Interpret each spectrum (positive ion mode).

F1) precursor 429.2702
70.064 | 1000 C4H8N+ / 244.129 | 315 C10H18N3O4+ / 86.096 | 222 C5H12N+ / 197.129 | 200 C10H17N2O2+ / 147.076 | 139 C5H11N2O3+ / 110.071 | 139 C5H8N3+ / 211.144 | 131 C11H19N2O2+ / 330.203 | 127 C15H28N3O5+ / 72.080 | 121 C4H10N+ / 183.149 | 119 C10H19N2O+
Identity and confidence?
Ion C20H37N4O6+, likely [M+H]+ of C20H36N4O6; structure open. Likely class: Polypeptides. RT = 6.9 min.
Possible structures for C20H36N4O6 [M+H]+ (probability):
  CCC(C)C(NC(=O)C1CCCN1C(=O)C(N)C(C)C)C(=O)NC(C(=O)O)C(C)O (in silico): 8%
  CC(C)CC(NC(=O)C1CCCN1C(=O)C(N)C(C)C)C(=O)NC(C(=O)O)C(C)O (in silico): 4%
  not listed: 88%

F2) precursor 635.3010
136.076 | 1000 C8H10NO+ / 215.139 | 580 C10H19N2O3+ / 70.064 | 507 C4H8N+ / 292.129 | 287 C14H18N3O4+ / 181.098 | 211 C9H13N2O2+ / 84.044 | 201 C4H6NO+ / 118.087 | 134 C5H12NO2+ / 421.172 | 127 C19H25N4O7+ / 137.079 | 109 / 119.049 | 107 C8H7O+
Annotation?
Ion C29H43N6O10+, likely [M+H]+ of C29H42N6O10; structure open. Likely class: Carboxylic acids and derivatives. RT = 7.0 min.
Possible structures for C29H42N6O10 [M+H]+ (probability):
  CC(C)C(NC(=O)C1CCCN1C(=O)C(CCC(=O)O)NC(=O)C(CCC(N)=O)NC(=O)C(N)Cc1ccc(O)cc1)C(=O)O (in silico): 23%
  not listed: 77%

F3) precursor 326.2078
70.064 | 1000 C4H8N+ / 183.149 | 445 C10H19N2O+ / 116.071 | 287 C5H10NO2+ / 86.096 | 221 C5H12N+ / 185.165 | 84 / 72.080 | 76 C4H10N+ / 229.155 | 64 C11H21N2O3+ / 211.144 | 59 C11H19N2O2+ / 184.153 | 35 / 71.069 | 32
What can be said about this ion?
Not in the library, but it fragments like a known compound (CCCNC(=O)C1OC1C(=O)NC(C(=O)N1CCCC1C(=O)O)C(C)CC) offset by -58.0055 = -C2H2O2. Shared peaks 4, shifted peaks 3. Likely C16H27N3O4, observed as [M+H]+. The scaffold is a hypothesis. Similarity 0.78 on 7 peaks. RT = 7.1 min

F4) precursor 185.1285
86.096 | 1000 C5H12N+ / 112.113 | 261 C7H14N+ / 114.091 | 159 C6H12NO+ / 185.130 | 115 C9H17N2O2+ (precursor) / 69.069 | 107 C5H9+ / 72.044 | 101 C3H6NO+ / 70.065 | 101 C4H8N+ / 140.107 | 75 C8H14NO+ / 87.099 | 57 / 97.064 | 39
Which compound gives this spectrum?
Ion C9H17N2O2+, likely [M+H]+ of C9H16N2O2; structure open. RT = 7.2 min.
Possible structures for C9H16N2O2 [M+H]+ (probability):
  3-[(2S)-Butan-2-yl]-6-methylpiperazine-2,5-dione, CCC(C)C1NC(=O)C(C)NC1=O: 32%
  3-methyl-6-(2-methylpropyl)piperazine-2,5-dione, CC(C)CC1NC(=O)C(C)NC1=O: 7%
  not listed: 61%

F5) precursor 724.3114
70.065 | 1000 C4H8N+ / 437.204 | 595 / 120.081 | 454 C8H10N+ / 217.082 | 429 C8H13N2O5+ / 185.092 | 425 C8H13N2O3+ / 288.120 | 301 / 157.097 | 260 C7H13N2O2+ / 724.311 | 241 C31H46N7O13+ (precursor) / 74.059 | 226 C3H8NO+ / 189.088 | 203
What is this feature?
Ion C31H46N7O13+, likely [M+H]+ of C31H45N7O13; structure open. RT = 7.2 min.
Possible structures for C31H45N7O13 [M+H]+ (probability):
  CC(NC(=O)C(CC(=O)O)NC(=O)C(N)C(C)O)C(=O)N1CCCC1C(=O)NC(CO)C(=O)NC(Cc1ccccc1)C(=O)NC(CO)C(=O)O (in silico): 20%
  not listed: 80%

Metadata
Organism or sample type: Pseudomonas aeruginosa
Instrument: timsTOF Pro
Preparation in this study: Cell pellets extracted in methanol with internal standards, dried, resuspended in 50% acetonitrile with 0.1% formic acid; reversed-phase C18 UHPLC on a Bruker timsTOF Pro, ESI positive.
Medium: LB medium
Strain: isolate F2166
Extract: methanol
Material: bacterial cell pellet
Time: grown to OD600 about 2
Method: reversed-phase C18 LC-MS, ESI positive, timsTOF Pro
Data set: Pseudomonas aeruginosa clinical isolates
